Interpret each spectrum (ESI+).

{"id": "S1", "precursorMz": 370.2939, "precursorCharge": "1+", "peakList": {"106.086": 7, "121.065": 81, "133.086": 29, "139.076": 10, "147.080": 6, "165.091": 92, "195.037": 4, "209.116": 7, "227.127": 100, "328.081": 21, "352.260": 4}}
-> Ion formula C21H40NO4+; adduct and structure open. RT 17.2 min.
Peaks:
  m/z 227.127 C12H19O4+ (loss of C9H21N)
  m/z 165.091 C10H13O2+
  m/z 147.080 C10H11O+
  m/z 139.076 C8H11O2+
  m/z 121.065 C8H9O+

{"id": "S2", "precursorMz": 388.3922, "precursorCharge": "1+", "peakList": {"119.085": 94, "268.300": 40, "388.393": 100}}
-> Ion formula C27H50N+; adduct and structure open. Class: Benzene and substituted derivatives. RT 21.7 min.
Peaks:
  m/z 388.393 C27H50N+ (precursor)
  m/z 268.300 C18H38N+ (loss of C9H12)
  m/z 119.085 C9H11+

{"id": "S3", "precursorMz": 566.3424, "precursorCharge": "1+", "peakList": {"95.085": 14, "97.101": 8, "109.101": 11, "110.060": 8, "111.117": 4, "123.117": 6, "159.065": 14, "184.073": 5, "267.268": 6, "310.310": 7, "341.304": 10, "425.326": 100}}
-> Ion formula C27H53NO9P+; adduct and structure open. Class: Glycerophospholipids. RT 22.9 min.
Peaks:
  m/z 425.326 C25H45O5+ (loss of C2H8NO4P)
  m/z 341.304 C21H41O3+
  m/z 310.310 C20H40NO+
  m/z 267.268 C18H35O+
  m/z 184.073 C5H15NO4P+
  m/z 159.065 C7H11O4+
  m/z 123.117 C9H15+
  m/z 111.117 C8H15+
  m/z 110.060 C6H8NO+
  m/z 109.101 C8H13+
  m/z 97.101 C7H13+
  m/z 95.085 C7H11+

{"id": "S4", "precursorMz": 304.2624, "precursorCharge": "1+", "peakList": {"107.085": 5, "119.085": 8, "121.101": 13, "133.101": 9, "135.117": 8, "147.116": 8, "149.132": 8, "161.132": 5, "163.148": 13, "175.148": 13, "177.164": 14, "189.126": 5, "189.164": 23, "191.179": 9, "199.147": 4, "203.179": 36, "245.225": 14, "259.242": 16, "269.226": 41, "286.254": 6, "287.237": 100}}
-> Ion formula C20H34NO+; adduct and structure open. Class: Fatty Acyls. RT 20.4 min.
Peaks:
  m/z 287.237 C20H31O+ (loss of NH3)
  m/z 286.254 C20H32N+ (loss of H2O)
  m/z 269.226 C20H29+ (loss of H2O + NH3)
  m/z 259.242 C19H31+ (loss of CH3NO)
  m/z 245.225 C18H29+ (loss of C2H5NO)
  m/z 203.179 C15H23+ (loss of C5H11NO)
  m/z 191.179 C14H23+ (loss of C6H11NO)
  m/z 189.164 C14H21+ (loss of C6H13NO)
  m/z 177.164 C13H21+ (loss of C7H13NO)
  m/z 175.148 C13H19+ (loss of C7H15NO)
  m/z 163.148 C12H19+ (loss of C8H15NO)
  m/z 161.132 C12H17+ (loss of C8H17NO)
  m/z 149.132 C11H17+ (loss of C9H17NO)
  m/z 147.116 C11H15+ (loss of C9H19NO)
  m/z 135.117 C10H15+ (loss of C10H19NO)
  m/z 133.101 C10H13+ (loss of C10H21NO)
  m/z 121.101 C9H13+ (loss of C11H21NO)
  m/z 119.085 C9H11+ (loss of C11H23NO)
  m/z 107.085 C8H11+ (loss of C12H23NO)

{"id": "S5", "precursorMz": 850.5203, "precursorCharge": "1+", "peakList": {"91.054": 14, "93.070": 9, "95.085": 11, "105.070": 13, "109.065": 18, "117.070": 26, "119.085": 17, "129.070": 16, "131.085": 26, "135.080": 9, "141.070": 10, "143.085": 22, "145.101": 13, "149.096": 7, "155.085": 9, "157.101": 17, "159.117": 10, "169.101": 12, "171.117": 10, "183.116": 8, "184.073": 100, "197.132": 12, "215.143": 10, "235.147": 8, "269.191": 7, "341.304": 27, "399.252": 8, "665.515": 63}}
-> [M+H]+ of PS 40:7;O, C46H76NO11P. RT 33.2 min.
Peaks:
  m/z 665.515 C43H69O5+ (loss of C3H8NO6P)
  m/z 341.304 C21H41O3+
  m/z 269.191 C19H25O+
  m/z 235.147 C18H19+
  m/z 215.143 C15H19O+
  m/z 197.132 C15H17+
  m/z 184.073 C5H15NO4P+
  m/z 183.116 C14H15+
  m/z 171.117 C13H15+
  m/z 169.101 C13H13+
  m/z 159.117 C12H15+
  m/z 157.101 C12H13+
  m/z 155.085 C12H11+
  m/z 149.096 C10H13O+
  m/z 145.101 C11H13+
  m/z 143.085 C11H11+
  m/z 141.070 C11H9+
  m/z 135.080 C9H11O+
  m/z 131.085 C10H11+
  m/z 129.070 C10H9+
  m/z 119.085 C9H11+
  m/z 117.070 C9H9+
  m/z 109.065 C7H9O+
  m/z 105.070 C8H9+
  m/z 95.085 C7H11+
  m/z 93.070 C7H9+
  m/z 91.054 C7H7+

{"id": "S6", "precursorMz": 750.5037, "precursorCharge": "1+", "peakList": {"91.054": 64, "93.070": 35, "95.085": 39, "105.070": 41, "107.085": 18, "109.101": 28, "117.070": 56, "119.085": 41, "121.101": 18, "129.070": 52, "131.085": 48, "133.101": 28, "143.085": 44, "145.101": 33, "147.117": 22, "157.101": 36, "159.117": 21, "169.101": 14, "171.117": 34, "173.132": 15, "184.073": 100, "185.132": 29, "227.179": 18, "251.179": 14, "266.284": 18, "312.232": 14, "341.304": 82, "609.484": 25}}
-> Ion formula C42H73NO8P+; adduct and structure open. Class: Glycerophospholipids. RT 46.2 min.
Peaks:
  m/z 341.304 C21H41O3+
  m/z 312.232 C21H30NO+
  m/z 266.284 C18H36N+
  m/z 251.179 C19H23+
  m/z 227.179 C17H23+
  m/z 185.132 C14H17+
  m/z 184.073 C5H15NO4P+
  m/z 173.132 C13H17+
  m/z 171.117 C13H15+
  m/z 169.101 C13H13+
  m/z 159.117 C12H15+
  m/z 157.101 C12H13+
  m/z 147.117 C11H15+
  m/z 145.101 C11H13+
  m/z 143.085 C11H11+
  m/z 133.101 C10H13+
  m/z 131.085 C10H11+
  m/z 129.070 C10H9+
  m/z 121.101 C9H13+
  m/z 119.085 C9H11+
  m/z 117.070 C9H9+
  m/z 109.101 C8H13+
  m/z 107.085 C8H11+
  m/z 105.070 C8H9+
  m/z 95.085 C7H11+
  m/z 93.070 C7H9+
  m/z 91.054 C7H7+

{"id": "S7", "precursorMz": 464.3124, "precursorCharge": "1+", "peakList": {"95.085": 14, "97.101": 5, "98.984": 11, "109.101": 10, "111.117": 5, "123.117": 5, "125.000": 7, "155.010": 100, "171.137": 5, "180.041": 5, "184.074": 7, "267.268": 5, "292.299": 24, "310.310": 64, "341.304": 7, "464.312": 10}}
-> Ion formula C23H47NO6P+; adduct and structure open. Class: Glycerophospholipids. RT 23.4 min.
Peaks:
  m/z 464.312 C23H47NO6P+ (precursor)
  m/z 341.304 C21H41O3+ (loss of C2H6NO3P)
  m/z 310.310 C20H40NO+ (loss of C3H7O5P)
  m/z 292.299 C20H38N+ (loss of C3H9O6P)
  m/z 267.268 C18H35O+ (loss of C5H12NO5P)
  m/z 184.074 C5H15NO4P+
  m/z 180.041 C5H11NO4P+
  m/z 171.137 C10H19O2+
  m/z 155.010 C3H8O5P+
  m/z 125.000 C2H6O4P+
  m/z 123.117 C9H15+
  m/z 111.117 C8H15+
  m/z 109.101 C8H13+
  m/z 98.984 H4O4P+
  m/z 97.101 C7H13+
  m/z 95.085 C7H11+

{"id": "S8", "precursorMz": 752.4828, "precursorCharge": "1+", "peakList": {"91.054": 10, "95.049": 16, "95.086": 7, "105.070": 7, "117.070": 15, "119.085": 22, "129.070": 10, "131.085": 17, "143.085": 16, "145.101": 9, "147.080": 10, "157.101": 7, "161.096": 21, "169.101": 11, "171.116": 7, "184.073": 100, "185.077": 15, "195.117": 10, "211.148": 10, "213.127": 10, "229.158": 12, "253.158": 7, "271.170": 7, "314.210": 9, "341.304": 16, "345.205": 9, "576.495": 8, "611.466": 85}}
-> Ion formula C41H71NO9P+; adduct and structure open. Class: Glycerophospholipids. RT 34.3 min.
Peaks:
  m/z 611.466 C39H63O5+ (loss of C2H8NO4P)
  m/z 345.205 C21H29O4+
  m/z 341.304 C21H41O3+
  m/z 271.170 C18H23O2+
  m/z 253.158 C18H21O+
  m/z 229.158 C16H21O+
  m/z 213.127 C15H17O+
  m/z 211.148 C16H19+
  m/z 195.117 C15H15+
  m/z 184.073 C5H15NO4P+
  m/z 171.116 C13H15+
  m/z 169.101 C13H13+
  m/z 161.096 C11H13O+
  m/z 157.101 C12H13+
  m/z 147.080 C10H11O+
  m/z 145.101 C11H13+
  m/z 143.085 C11H11+
  m/z 131.085 C10H11+
  m/z 129.070 C10H9+
  m/z 119.085 C9H11+
  m/z 117.070 C9H9+
  m/z 105.070 C8H9+
  m/z 95.086 C7H11+
  m/z 95.049 C6H7O+
  m/z 91.054 C7H7+

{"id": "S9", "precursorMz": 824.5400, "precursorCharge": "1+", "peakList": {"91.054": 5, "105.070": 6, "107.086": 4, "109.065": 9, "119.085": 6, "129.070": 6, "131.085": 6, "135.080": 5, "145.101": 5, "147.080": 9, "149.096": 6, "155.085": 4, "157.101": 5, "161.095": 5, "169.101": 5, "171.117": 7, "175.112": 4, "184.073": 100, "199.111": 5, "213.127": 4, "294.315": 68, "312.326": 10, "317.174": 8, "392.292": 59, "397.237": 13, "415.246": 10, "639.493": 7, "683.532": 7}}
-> Ion formula C45H79NO10P+; adduct and structure open. Class: Glycerophospholipids. RT 32.0 min.
Peaks:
  m/z 397.237 C25H33O4+
  m/z 392.292 C20H43NO4P+
  m/z 317.174 C19H25O4+
  m/z 312.326 C20H42NO+
  m/z 294.315 C20H40N+
  m/z 213.127 C15H17O+
  m/z 199.111 C14H15O+
  m/z 184.073 C5H15NO4P+
  m/z 175.112 C12H15O+
  m/z 171.117 C13H15+
  m/z 169.101 C13H13+
  m/z 161.095 C11H13O+
  m/z 157.101 C12H13+
  m/z 155.085 C12H11+
  m/z 149.096 C10H13O+
  m/z 147.080 C10H11O+
  m/z 145.101 C11H13+
  m/z 135.080 C9H11O+
  m/z 131.085 C10H11+
  m/z 129.070 C10H9+
  m/z 119.085 C9H11+
  m/z 109.065 C7H9O+
  m/z 107.086 C8H11+
  m/z 105.070 C8H9+
  m/z 91.054 C7H7+

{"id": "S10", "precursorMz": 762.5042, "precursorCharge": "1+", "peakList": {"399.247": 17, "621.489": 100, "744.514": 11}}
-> Level 3: PE 38:7 | C43H72NO8P | [M+H]+. RT 47.4 min.
Peaks:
  m/z 621.489 C41H65O4+ (loss of C2H8NO4P)

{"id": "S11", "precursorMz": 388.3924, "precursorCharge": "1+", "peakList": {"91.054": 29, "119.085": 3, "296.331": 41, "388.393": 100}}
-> Ion formula C27H50N+; adduct and structure open. RT 24.5 min.
Peaks:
  m/z 388.393 C27H50N+ (precursor)
  m/z 296.331 C20H42N+ (loss of C7H8)
  m/z 119.085 C9H11+
  m/z 91.054 C7H7+

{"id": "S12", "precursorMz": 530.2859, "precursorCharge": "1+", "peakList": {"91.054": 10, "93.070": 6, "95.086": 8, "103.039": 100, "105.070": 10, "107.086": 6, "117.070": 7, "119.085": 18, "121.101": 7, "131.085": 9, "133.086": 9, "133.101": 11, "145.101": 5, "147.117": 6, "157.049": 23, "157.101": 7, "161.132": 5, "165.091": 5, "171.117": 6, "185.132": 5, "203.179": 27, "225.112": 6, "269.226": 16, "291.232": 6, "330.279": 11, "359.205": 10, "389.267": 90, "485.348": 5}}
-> Ion C26H45NO8P+, likely [M+H]+ of C26H44NO8P; structure open. Class: Glycerophospholipids. RT 16.0 min.
Ranked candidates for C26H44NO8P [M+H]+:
  CCCCCC=CCC=CCC=CCC=CCCCC(=O)OCC(COP(=O)(O)OCCN)OC=O (in silico) 7%
  CCCCCC=CCC=CCC=CCC=CCCCC(=O)OC(COC=O)COP(=O)(O)OCCN (in silico) 6%
  something else 87%
Peaks:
  m/z 389.267 C24H37O4+ (loss of C2H8NO4P)
  m/z 330.279 C22H36NO+
  m/z 291.232 C19H31O2+
  m/z 269.226 C20H29+
  m/z 225.112 C12H17O4+
  m/z 203.179 C15H23+
  m/z 185.132 C14H17+
  m/z 171.117 C13H15+
  m/z 165.091 C10H13O2+
  m/z 161.132 C12H17+
  m/z 157.101 C12H13+
  m/z 157.049 C7H9O4+
  m/z 147.117 C11H15+
  m/z 145.101 C11H13+
  m/z 133.101 C10H13+
  m/z 133.086 C6H13O3+
  m/z 131.085 C10H11+
  m/z 121.101 C9H13+
  m/z 119.085 C9H11+
  m/z 117.070 C9H9+
  m/z 107.086 C8H11+
  m/z 105.070 C8H9+
  m/z 103.039 C4H7O3+
  m/z 95.086 C7H11+
  m/z 93.070 C7H9+
  m/z 91.054 C7H7+

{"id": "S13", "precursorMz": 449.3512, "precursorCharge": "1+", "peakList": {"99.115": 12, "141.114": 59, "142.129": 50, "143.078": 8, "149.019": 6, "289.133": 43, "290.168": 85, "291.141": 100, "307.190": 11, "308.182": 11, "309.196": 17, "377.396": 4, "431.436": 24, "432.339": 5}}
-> Not annotated. RT 44.8 min.

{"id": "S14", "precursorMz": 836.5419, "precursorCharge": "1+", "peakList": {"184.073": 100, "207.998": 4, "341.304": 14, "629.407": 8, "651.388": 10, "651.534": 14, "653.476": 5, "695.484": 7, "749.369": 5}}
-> [M+H]+ of PS 40:6, C46H78NO10P. RT 25.6 min.
Peaks:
  m/z 695.484 C36H72O10P+ (loss of C10H7N)
  m/z 341.304 C21H41O3+
  m/z 184.073 C5H15NO4P+

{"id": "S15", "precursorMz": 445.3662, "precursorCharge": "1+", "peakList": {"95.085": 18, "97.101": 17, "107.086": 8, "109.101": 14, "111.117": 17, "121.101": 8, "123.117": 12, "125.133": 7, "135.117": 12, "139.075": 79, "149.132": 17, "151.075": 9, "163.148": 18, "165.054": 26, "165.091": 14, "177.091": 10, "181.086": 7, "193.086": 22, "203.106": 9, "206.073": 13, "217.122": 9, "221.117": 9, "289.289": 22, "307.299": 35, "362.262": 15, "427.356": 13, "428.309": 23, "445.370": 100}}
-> Ion formula C29H49O3+; adduct and structure open. RT 40.0 min.
Peaks:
  m/z 445.370 C29H49O3+ (precursor)
  m/z 427.356 C29H47O2+ (loss of H2O)
  m/z 307.299 C21H39O+ (loss of C8H10O2)
  m/z 289.289 C21H37+ (loss of C8H12O3)
  m/z 221.117 C13H17O3+
  m/z 217.122 C14H17O2+
  m/z 203.106 C13H15O2+
  m/z 193.086 C11H13O3+
  m/z 181.086 C10H13O3+
  m/z 177.091 C11H13O2+
  m/z 165.091 C10H13O2+
  m/z 165.054 C9H9O3+
  m/z 163.148 C12H19+
  m/z 151.075 C9H11O2+
  m/z 149.132 C11H17+
  m/z 139.075 C8H11O2+
  m/z 135.117 C10H15+
  m/z 125.133 C9H17+
  m/z 123.117 C9H15+
  m/z 121.101 C9H13+
  m/z 111.117 C8H15+
  m/z 109.101 C8H13+
  m/z 107.086 C8H11+
  m/z 97.101 C7H13+
  m/z 95.085 C7H11+

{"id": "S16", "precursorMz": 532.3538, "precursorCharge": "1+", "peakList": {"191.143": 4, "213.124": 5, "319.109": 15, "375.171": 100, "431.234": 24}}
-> Formula C31H50NO4P ([M+H]+), rings plus double bonds: 8. No structure assigned. RT 17.2 min.
Peaks:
  m/z 431.234 C25H36O4P+ (loss of C6H15N)
  m/z 375.171 C21H28O4P+ (loss of C10H23N)
  m/z 319.109 C17H20O4P+
  m/z 213.124 C8H22O4P+
  m/z 191.143 C13H19O+

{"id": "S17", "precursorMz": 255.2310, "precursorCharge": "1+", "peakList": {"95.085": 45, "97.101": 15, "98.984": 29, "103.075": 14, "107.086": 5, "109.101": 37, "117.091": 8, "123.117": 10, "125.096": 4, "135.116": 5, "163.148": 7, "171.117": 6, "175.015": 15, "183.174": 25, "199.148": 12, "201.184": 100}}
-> Ion formula C16H31O2+; adduct and structure open. RT 20.2 min.
Peaks:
  m/z 201.184 C12H25O2+ (loss of C4H6)
  m/z 183.174 C12H23O+ (loss of C4H8O)
  m/z 135.116 C10H15+ (loss of C6H16O2)
  m/z 125.096 C8H13O+ (loss of C8H18O)
  m/z 123.117 C9H15+ (loss of C7H16O2)
  m/z 117.091 C6H13O2+ (loss of C10H18)
  m/z 109.101 C8H13+ (loss of C8H18O2)
  m/z 107.086 C8H11+ (loss of C8H20O2)
  m/z 103.075 C5H11O2+ (loss of C11H20)
  m/z 97.101 C7H13+ (loss of C9H18O2)
  m/z 95.085 C7H11+ (loss of C9H20O2)

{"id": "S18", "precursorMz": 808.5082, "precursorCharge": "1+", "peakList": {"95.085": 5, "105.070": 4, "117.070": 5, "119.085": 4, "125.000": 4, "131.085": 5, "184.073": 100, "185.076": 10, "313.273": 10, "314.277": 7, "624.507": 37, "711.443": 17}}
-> Ion C44H75NO10P+, likely [M+H]+ of C44H74NO10P; structure open. Class: Glycerophospholipids. RT 43.8 min.
Peaks:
  m/z 313.273 C19H37O3+
  m/z 184.073 C5H15NO4P+
  m/z 131.085 C10H11+
  m/z 125.000 C2H6O4P+
  m/z 119.085 C9H11+
  m/z 117.070 C9H9+
  m/z 105.070 C8H9+
  m/z 95.085 C7H11+

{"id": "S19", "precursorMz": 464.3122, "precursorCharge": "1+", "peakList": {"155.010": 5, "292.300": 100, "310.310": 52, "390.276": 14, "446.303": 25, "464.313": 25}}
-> Ion formula C23H47NO6P+; adduct and structure open. Class: Glycerophospholipids. RT 21.3 min.
Peaks:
  m/z 464.313 C23H47NO6P+ (precursor)
  m/z 446.303 C23H45NO5P+ (loss of H2O)
  m/z 390.276 C20H41NO4P+ (loss of C3H6O2)
  m/z 310.310 C20H40NO+ (loss of C3H7O5P)
  m/z 292.300 C20H38N+ (loss of C3H9O6P)
  m/z 155.010 C3H8O5P+

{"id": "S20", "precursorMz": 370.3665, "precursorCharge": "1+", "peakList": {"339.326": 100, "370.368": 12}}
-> Ion formula C23H48NO2+; adduct and structure open. RT 39.3 min.
Peaks:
  m/z 370.368 C23H48NO2+ (precursor)
  m/z 339.326 C22H43O2+ (loss of CH5N)

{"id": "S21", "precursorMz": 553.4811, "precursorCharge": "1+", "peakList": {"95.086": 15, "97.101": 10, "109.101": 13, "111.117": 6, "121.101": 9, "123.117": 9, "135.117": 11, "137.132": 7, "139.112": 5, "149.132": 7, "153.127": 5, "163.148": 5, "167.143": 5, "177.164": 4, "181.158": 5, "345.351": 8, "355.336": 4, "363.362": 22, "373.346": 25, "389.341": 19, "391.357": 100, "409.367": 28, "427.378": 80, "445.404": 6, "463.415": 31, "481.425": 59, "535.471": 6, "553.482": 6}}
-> Ion formula probably C34H65O5+. RT 44.0 min.
Peaks:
  m/z 553.482 C34H65O5+ (precursor)
  m/z 535.471 C34H63O4+ (loss of H2O)
  m/z 481.425 C30H57O4+ (loss of C4H8O)
  m/z 463.415 C30H55O3+ (loss of C4H10O2)
  m/z 427.378 C26H51O4+ (loss of C8H14O)
  m/z 409.367 C26H49O3+ (loss of C8H16O2)
  m/z 391.357 C26H47O2+ (loss of C8H18O3)
  m/z 363.362 C25H47O+ (loss of C9H18O4)
  m/z 345.351 C25H45+
  m/z 181.158 C12H21O+
  m/z 177.164 C13H21+
  m/z 167.143 C11H19O+
  m/z 163.148 C12H19+
  m/z 153.127 C10H17O+
  m/z 149.132 C11H17+
  m/z 139.112 C9H15O+
  m/z 137.132 C10H17+
  m/z 135.117 C10H15+
  m/z 123.117 C9H15+
  m/z 121.101 C9H13+
  m/z 111.117 C8H15+
  m/z 109.101 C8H13+
  m/z 97.101 C7H13+
  m/z 95.086 C7H11+

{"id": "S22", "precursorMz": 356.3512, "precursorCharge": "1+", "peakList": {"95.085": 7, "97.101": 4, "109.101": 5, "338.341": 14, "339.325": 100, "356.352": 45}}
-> [M+H]+ of C22H45NO2. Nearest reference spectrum Arachidoyl Ethanolamide, CCCCCCCCCCCCCCCCCCCC(=O)NCCO; the fit is partial, so an isomer is as likely. The spectrum does not place double bonds or branches. Belongs to Organonitrogen compounds. RT 34.3 min.
Peaks:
  m/z 356.352 C22H46NO2+ (precursor)
  m/z 339.325 C22H43O2+ (loss of NH3)
  m/z 338.341 C22H44NO+ (loss of H2O)
  m/z 109.101 C8H13+
  m/z 97.101 C7H13+
  m/z 95.085 C7H11+

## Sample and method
Organism: Mus musculus
Mass spectrometer: LTQ Orbitrap Velos
Preparation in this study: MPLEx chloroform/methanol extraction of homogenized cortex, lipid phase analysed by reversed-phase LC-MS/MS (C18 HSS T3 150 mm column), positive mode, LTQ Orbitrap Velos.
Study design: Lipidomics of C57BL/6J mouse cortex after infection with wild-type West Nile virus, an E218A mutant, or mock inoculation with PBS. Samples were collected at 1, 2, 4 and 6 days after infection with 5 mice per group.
Sample: strain: C57BL/6J; extract: MPLEx chloroform/methanol, lipid phase; method: LC-MS/MS lipidomics, positive mode, C18 150 mm; material: brain cortex; time: 6 days; treatment: West Nile virus E218A mutant
Title: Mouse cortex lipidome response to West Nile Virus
